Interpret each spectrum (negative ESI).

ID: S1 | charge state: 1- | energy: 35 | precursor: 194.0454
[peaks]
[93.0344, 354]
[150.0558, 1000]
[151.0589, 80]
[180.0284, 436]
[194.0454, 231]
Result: Likely formula C9H9NO4 ([M-H]-, ion C9H8NO4-). (p = 0.99). Elutes at 4.3 min.
Possible structures for C9H9NO4 [M-H]- (probability): m-Hydroxyhippuric acid, O=C(O)CNC(=O)c1cccc(O)c1: 36%; Salicyluric acid, O=C(O)CNC(=O)c1ccccc1O: 7%; not listed: 57%
Annotated peaks: m/z 93.0344 C6H5O-; m/z 150.0558 C8H8NO2- (CO2 lost); m/z 194.0454 precursor

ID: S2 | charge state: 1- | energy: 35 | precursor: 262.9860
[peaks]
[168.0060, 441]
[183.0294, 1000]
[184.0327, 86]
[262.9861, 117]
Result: Likely formula C8H8O8S ([M-H]-, ion C8H7O8S-). (p = 0.99). Elutes at 4.3 min.
Possible structures for C8H8O8S [M-H]- (probability): 3-hydroxy-5-methoxy-4-(sulfooxy)benzoic acid, COc1cc(C(=O)O)cc(O)c1OS(=O)(=O)O: 30%; Methylgallic O-sulfate, COc1c(O)cc(C(=O)O)cc1OS(=O)(=O)O: 19%; 4-hydroxy-3-methoxy-5-sulfooxybenzoic acid, COc1cc(C(=O)O)cc(OS(=O)(=O)O)c1O: 11%; not listed: 40%
Annotated peaks: m/z 168.0060 C7H4O5-•; m/z 183.0294 C8H7O5- (SO3 lost); m/z 262.9861 precursor

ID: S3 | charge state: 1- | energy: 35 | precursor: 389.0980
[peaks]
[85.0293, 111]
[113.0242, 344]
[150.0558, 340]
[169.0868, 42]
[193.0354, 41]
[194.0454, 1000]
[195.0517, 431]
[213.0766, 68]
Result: The ion is C18H17N2O8-. (p = 1.00). Elutes at 4.3 min.
Annotated peaks: m/z 85.0293 C4H5O2-; m/z 113.0242 C5H5O3-; m/z 150.0558 C8H8NO2-; m/z 193.0354 C6H9O7-; m/z 194.0454 C9H8NO4-; m/z 213.0766 C10H13O5-

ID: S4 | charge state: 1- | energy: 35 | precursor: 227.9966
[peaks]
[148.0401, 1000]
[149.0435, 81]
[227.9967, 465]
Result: The ion is C8H6NO5S-. (p = 1.00). Elutes at 4.3 min.
Annotated peaks: m/z 148.0401 C8H6NO2- (SO3 lost); m/z 227.9967 precursor

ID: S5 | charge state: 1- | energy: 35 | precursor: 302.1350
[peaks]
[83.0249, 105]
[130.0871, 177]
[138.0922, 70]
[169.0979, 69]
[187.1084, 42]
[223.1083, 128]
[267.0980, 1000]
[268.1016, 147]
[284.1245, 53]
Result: Likely formula C12H21N3O6 ([M-H]-, ion C12H20N3O6-). Class: Polypeptides. (p = 1.00). Elutes at 4.3 min.
Possible structures for C12H21N3O6 [M-H]- (probability): Asp-Gly-Leu, CC(C)CC(NC(=O)CNC(=O)C(N)CC(=O)O)C(=O)O: 18%; Asp-Gly-Ile, CCC(C)C(NC(=O)CNC(=O)C(N)CC(=O)O)C(=O)O: 8%; not listed: 74%
Annotated peaks: m/z 83.0249 C3H3N2O-; m/z 130.0871 C6H12NO2-; m/z 138.0922 C8H12NO-; m/z 169.0979 C8H13N2O2-; m/z 187.1084 C8H15N2O3-; m/z 223.1083 C11H15N2O3- (CH5NO3 lost); m/z 267.0980 C12H15N2O5- (H2O + NH3 lost); m/z 284.1245 C12H18N3O5- (H2O lost)

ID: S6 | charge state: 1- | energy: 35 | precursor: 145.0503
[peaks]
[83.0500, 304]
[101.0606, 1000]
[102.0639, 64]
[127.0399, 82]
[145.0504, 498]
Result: The ion is C6H9O4-. Class: Fatty Acyls. (p = 1.00). Elutes at 4.3 min.
Annotated peaks: m/z 83.0500 C5H7O- (CH2O3 lost); m/z 101.0606 C5H9O2- (CO2 lost); m/z 127.0399 C6H7O3- (H2O lost); m/z 145.0504 precursor

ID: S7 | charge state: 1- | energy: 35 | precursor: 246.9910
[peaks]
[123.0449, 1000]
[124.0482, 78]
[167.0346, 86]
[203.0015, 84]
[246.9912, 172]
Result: Likely formula C8H8O7S ([M-H]-, ion C8H7O7S-). (p = 1.00). Elutes at 4.4 min.
Possible structures for C8H8O7S [M-H]- (probability): 2-[4-hydroxy-3-(sulfooxy)phenyl]acetic acid, O=C(O)Cc1ccc(O)c(OS(=O)(=O)O)c1: 13%; Sulfonyloxydihydroxyphenylacetic acid, O=C(O)Cc1ccc(OS(=O)(=O)O)c(O)c1: 9%; not listed: 78%
Annotated peaks: m/z 123.0449 C7H7O2-; m/z 167.0346 C8H7O4- (SO3 lost); m/z 203.0015 C7H7O5S- (CO2 lost); m/z 246.9912 precursor

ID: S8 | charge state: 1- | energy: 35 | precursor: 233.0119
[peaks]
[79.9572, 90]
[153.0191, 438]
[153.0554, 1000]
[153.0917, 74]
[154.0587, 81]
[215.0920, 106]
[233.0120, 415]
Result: Likely formula C8H10O6S ([M-H]-, ion C8H9O6S-). (p = 0.97). Elutes at 4.3 min.
Possible structures for C8H10O6S [M-H]- (probability): Hydroxy Tyrosol 4-Sulfate, O=S(=O)(O)Oc1ccc(CCO)cc1O: 8%; Hydroxytyrosol 3'-sulfate, O=S(=O)(O)Oc1cc(CCO)ccc1O: 6%; not listed: 86%
Annotated peaks: m/z 153.0191 C7H5O4- (CH4O2S lost); m/z 153.0554 C8H9O3- (SO3 lost); m/z 233.0120 precursor

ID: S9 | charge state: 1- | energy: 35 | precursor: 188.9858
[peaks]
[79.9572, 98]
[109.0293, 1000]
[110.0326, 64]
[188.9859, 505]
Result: Likely formula C6H6O5S ([M-H]-, ion C6H5O5S-). (p = 1.00). Elutes at 4.3 min.
Possible structures for C6H6O5S [M-H]- (probability): Pyrocatechol sulfate, O=S(=O)(O)Oc1ccccc1O: 13%; Quinol sulfate, O=S(=O)(O)Oc1ccc(O)cc1: 5%; not listed: 82%
Annotated peaks: m/z 109.0293 C6H5O2- (SO3 lost); m/z 188.9859 precursor

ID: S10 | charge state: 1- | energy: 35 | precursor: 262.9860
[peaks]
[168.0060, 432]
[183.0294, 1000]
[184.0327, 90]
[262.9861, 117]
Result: The ion is C8H7O8S-. (p = 1.00). Elutes at 4.3 min.
Annotated peaks: m/z 168.0060 C7H4O5-•; m/z 183.0294 C8H7O5- (SO3 lost); m/z 262.9861 precursor

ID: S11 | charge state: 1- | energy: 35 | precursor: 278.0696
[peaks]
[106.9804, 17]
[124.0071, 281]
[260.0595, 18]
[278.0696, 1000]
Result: Likely formula C10H17NO6S ([M-H]-, ion C10H16NO6S-). (p = 0.99). Elutes at 4.3 min.
Annotated peaks: m/z 106.9804 C2H3O3S-; m/z 124.0071 C2H6NO3S-; m/z 260.0595 C10H14NO5S- (H2O lost); m/z 278.0696 precursor

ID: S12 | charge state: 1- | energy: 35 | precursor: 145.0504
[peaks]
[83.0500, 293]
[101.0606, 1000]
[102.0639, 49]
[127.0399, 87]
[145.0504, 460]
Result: The ion is C6H9O4-. (p = 1.00). Elutes at 4.3 min.
Annotated peaks: m/z 83.0500 C5H7O- (CH2O3 lost); m/z 101.0606 C5H9O2- (CO2 lost); m/z 127.0399 C6H7O3- (H2O lost); m/z 145.0504 precursor

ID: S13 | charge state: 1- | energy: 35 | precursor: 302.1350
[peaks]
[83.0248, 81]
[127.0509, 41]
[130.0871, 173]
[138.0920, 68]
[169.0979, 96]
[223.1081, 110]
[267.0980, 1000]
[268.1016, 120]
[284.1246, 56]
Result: Likely formula C12H21N3O6 ([M-H]-, ion C12H20N3O6-). Class: Polypeptides. (p = 1.00). Elutes at 4.3 min.
Possible structures for C12H21N3O6 [M-H]- (probability): Asp-Gly-Leu, CC(C)CC(NC(=O)CNC(=O)C(N)CC(=O)O)C(=O)O: 18%; Asp-Gly-Ile, CCC(C)C(NC(=O)CNC(=O)C(N)CC(=O)O)C(=O)O: 8%; not listed: 74%
Annotated peaks: m/z 83.0248 C3H3N2O-; m/z 127.0509 C5H7N2O2-; m/z 130.0871 C6H12NO2-; m/z 138.0920 C8H12NO-; m/z 169.0979 C8H13N2O2-; m/z 223.1081 C11H15N2O3- (CH5NO3 lost); m/z 267.0980 C12H15N2O5- (H2O + NH3 lost); m/z 284.1246 C12H18N3O5- (H2O lost)

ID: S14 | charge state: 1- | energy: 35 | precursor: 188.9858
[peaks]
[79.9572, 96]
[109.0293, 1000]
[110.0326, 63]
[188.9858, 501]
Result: Likely formula C6H6O5S ([M-H]-, ion C6H5O5S-). (p = 1.00). Elutes at 4.3 min.
Possible structures for C6H6O5S [M-H]- (probability): Pyrocatechol sulfate, O=S(=O)(O)Oc1ccccc1O: 13%; Quinol sulfate, O=S(=O)(O)Oc1ccc(O)cc1: 5%; not listed: 82%
Annotated peaks: m/z 109.0293 C6H5O2- (SO3 lost); m/z 188.9858 precursor

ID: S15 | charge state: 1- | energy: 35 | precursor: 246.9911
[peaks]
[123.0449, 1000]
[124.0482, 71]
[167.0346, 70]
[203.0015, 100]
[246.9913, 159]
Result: Likely formula C8H8O7S ([M-H]-, ion C8H7O7S-). (p = 1.00). Elutes at 4.3 min.
Possible structures for C8H8O7S [M-H]- (probability): 2-[4-hydroxy-3-(sulfooxy)phenyl]acetic acid, O=C(O)Cc1ccc(O)c(OS(=O)(=O)O)c1: 13%; Sulfonyloxydihydroxyphenylacetic acid, O=C(O)Cc1ccc(OS(=O)(=O)O)c(O)c1: 9%; not listed: 78%
Annotated peaks: m/z 123.0449 C7H7O2-; m/z 167.0346 C8H7O4- (SO3 lost); m/z 203.0015 C7H7O5S- (CO2 lost); m/z 246.9913 precursor

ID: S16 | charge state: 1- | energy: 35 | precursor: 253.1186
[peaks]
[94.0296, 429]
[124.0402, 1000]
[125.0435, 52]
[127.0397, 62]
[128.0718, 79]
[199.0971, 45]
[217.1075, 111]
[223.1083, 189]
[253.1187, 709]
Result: Likely formula C12H18N2O4 ([M-H]-, ion C12H17N2O4-). (p = 0.97). Elutes at 4.3 min.
Possible structures for C12H18N2O4 [M-H]- (probability): pyrraline, NC(CCCCn1c(C=O)ccc1CO)C(=O)O: 23%; Pyridosine, Cc1cc(=O)c(O)cn1CCCCC(N)C(=O)O: 6%; NC(CCCC[n+]1cc([O-])cc(CO)c1)C(=O)O: 3%; CCCCC(Nn1c(C=O)ccc1CO)C(=O)O: 3%; not listed: 65%
Annotated peaks: m/z 94.0296 C5H4NO-; m/z 124.0402 C6H6NO2-; m/z 127.0397 C6H7O3-; m/z 128.0718 C6H10NO2-; m/z 199.0971 C10H15O4- (C2H2N2 lost); m/z 223.1083 C11H15N2O3- (CH2O lost); m/z 253.1187 precursor

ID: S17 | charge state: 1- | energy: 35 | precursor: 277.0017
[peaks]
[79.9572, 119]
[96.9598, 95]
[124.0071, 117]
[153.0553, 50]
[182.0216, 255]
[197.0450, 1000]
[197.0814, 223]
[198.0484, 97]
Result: [M-H]- of C9H10O8S. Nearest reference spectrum Syringic acid sulfate, COc1cc(C(=O)O)cc(OC)c1OS(=O)(=O)O; the fit is partial, so an isomer is as likely. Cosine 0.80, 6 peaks. Elutes at 4.3 min.
Annotated peaks: m/z 96.9598 HO4S-; m/z 153.0553 C8H9O3-; m/z 182.0216 C8H6O5-•; m/z 197.0450 C9H9O5- (SO3 lost)

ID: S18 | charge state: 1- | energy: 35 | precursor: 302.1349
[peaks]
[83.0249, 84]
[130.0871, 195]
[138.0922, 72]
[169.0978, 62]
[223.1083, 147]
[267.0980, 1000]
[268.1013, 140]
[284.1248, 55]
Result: Likely formula C12H21N3O6 ([M-H]-, ion C12H20N3O6-). (p = 1.00). Elutes at 4.3 min.
Possible structures for C12H21N3O6 [M-H]- (probability): Asp-Gly-Leu, CC(C)CC(NC(=O)CNC(=O)C(N)CC(=O)O)C(=O)O: 18%; Asp-Gly-Ile, CCC(C)C(NC(=O)CNC(=O)C(N)CC(=O)O)C(=O)O: 8%; not listed: 74%
Annotated peaks: m/z 83.0249 C3H3N2O-; m/z 130.0871 C6H12NO2-; m/z 138.0922 C8H12NO-; m/z 169.0978 C8H13N2O2-; m/z 223.1083 C11H15N2O3- (CH5NO3 lost); m/z 267.0980 C12H15N2O5- (H2O + NH3 lost); m/z 284.1248 C12H18N3O5- (H2O lost)

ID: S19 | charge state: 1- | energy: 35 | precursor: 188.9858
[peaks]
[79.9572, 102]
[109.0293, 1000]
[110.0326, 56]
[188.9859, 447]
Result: Likely formula C6H6O5S ([M-H]-, ion C6H5O5S-). (p = 1.00). Elutes at 4.3 min.
Possible structures for C6H6O5S [M-H]- (probability): Pyrocatechol sulfate, O=S(=O)(O)Oc1ccccc1O: 13%; Quinol sulfate, O=S(=O)(O)Oc1ccc(O)cc1: 5%; not listed: 82%
Annotated peaks: m/z 109.0293 C6H5O2- (SO3 lost); m/z 188.9859 precursor

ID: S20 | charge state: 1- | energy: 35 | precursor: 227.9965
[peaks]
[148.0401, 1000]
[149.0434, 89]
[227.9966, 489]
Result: Likely formula C8H7NO5S ([M-H]-, ion C8H6NO5S-). (p = 0.99). Elutes at 4.4 min.
Possible structures for C8H7NO5S [M-H]- (probability): (2-oxo-1,3-dihydroindol-5-yl) hydrogen sulfate, O=C1Cc2cc(OS(=O)(=O)O)ccc2N1: 24%; (5-hydroxy-1H-indol-6-yl) hydrogen sulfate, O=S(=O)(O)Oc1cc2[nH]ccc2cc1O: 6%; 5,6-dihydroxyindole-1-sulfonic acid, O=S(=O)(O)n1ccc2cc(O)c(O)cc21: 5%; not listed: 65%
Annotated peaks: m/z 148.0401 C8H6NO2- (SO3 lost); m/z 227.9966 precursor

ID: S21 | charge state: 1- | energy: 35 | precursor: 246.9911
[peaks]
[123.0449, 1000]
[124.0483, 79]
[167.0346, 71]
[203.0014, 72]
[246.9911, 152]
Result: Likely formula C8H8O7S ([M-H]-, ion C8H7O7S-). (p = 1.00). Elutes at 4.3 min.
Possible structures for C8H8O7S [M-H]- (probability): 2-[4-hydroxy-3-(sulfooxy)phenyl]acetic acid, O=C(O)Cc1ccc(O)c(OS(=O)(=O)O)c1: 13%; Sulfonyloxydihydroxyphenylacetic acid, O=C(O)Cc1ccc(OS(=O)(=O)O)c(O)c1: 9%; not listed: 78%
Annotated peaks: m/z 123.0449 C7H7O2-; m/z 167.0346 C8H7O4- (SO3 lost); m/z 203.0014 C7H7O5S- (CO2 lost); m/z 246.9911 precursor

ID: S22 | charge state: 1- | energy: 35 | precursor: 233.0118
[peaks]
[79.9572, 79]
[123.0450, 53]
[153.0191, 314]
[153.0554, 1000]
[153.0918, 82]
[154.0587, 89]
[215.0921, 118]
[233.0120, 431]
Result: Likely formula C8H10O6S ([M-H]-, ion C8H9O6S-). Class: Organic sulfuric acids and derivatives. (p = 0.97). Elutes at 4.3 min.
Possible structures for C8H10O6S [M-H]- (probability): Hydroxy Tyrosol 4-Sulfate, O=S(=O)(O)Oc1ccc(CCO)cc1O: 8%; Hydroxytyrosol 3'-sulfate, O=S(=O)(O)Oc1cc(CCO)ccc1O: 6%; not listed: 86%
Annotated peaks: m/z 123.0450 C7H7O2-; m/z 153.0191 C7H5O4- (CH4O2S lost); m/z 153.0554 C8H9O3- (SO3 lost); m/z 233.0120 precursor

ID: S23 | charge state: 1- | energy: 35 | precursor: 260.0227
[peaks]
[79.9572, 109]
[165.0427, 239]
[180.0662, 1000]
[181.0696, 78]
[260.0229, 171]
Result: The ion is C9H10NO6S-. (p = 1.00). Elutes at 4.3 min.
Annotated peaks: m/z 165.0427 C8H7NO3-•; m/z 180.0662 C9H10NO3- (SO3 lost); m/z 260.0229 precursor

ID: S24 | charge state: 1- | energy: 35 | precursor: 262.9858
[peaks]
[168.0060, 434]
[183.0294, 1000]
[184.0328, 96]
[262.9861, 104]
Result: Likely formula C8H8O8S ([M-H]-, ion C8H7O8S-). Class: Benzene and substituted derivatives. (p = 0.99). Elutes at 4.4 min.
Possible structures for C8H8O8S [M-H]- (probability): 3-hydroxy-5-methoxy-4-(sulfooxy)benzoic acid, COc1cc(C(=O)O)cc(O)c1OS(=O)(=O)O: 30%; Methylgallic O-sulfate, COc1c(O)cc(C(=O)O)cc1OS(=O)(=O)O: 19%; 4-hydroxy-3-methoxy-5-sulfooxybenzoic acid, COc1cc(C(=O)O)cc(OS(=O)(=O)O)c1O: 11%; not listed: 40%
Annotated peaks: m/z 168.0060 C7H4O5-•; m/z 183.0294 C8H7O5- (SO3 lost); m/z 262.9861 precursor

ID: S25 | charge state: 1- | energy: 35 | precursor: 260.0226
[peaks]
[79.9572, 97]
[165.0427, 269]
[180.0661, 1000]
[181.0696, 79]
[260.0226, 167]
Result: The ion is C9H10NO6S-. (p = 1.00). Elutes at 4.4 min.
Annotated peaks: m/z 165.0427 C8H7NO3-•; m/z 180.0661 C9H10NO3- (SO3 lost); m/z 260.0226 precursor

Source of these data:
MS platform: Thermo Orbitrap Exploris 480
Preparation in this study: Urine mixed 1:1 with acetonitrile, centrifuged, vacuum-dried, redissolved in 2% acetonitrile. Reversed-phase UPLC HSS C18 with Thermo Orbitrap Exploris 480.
This injection: run type: pooled QC; chromatography: Reversed phase; ACQUITY UPLC HSS C18 (100 x 2.1mm,1.8um); material: Urine
Study: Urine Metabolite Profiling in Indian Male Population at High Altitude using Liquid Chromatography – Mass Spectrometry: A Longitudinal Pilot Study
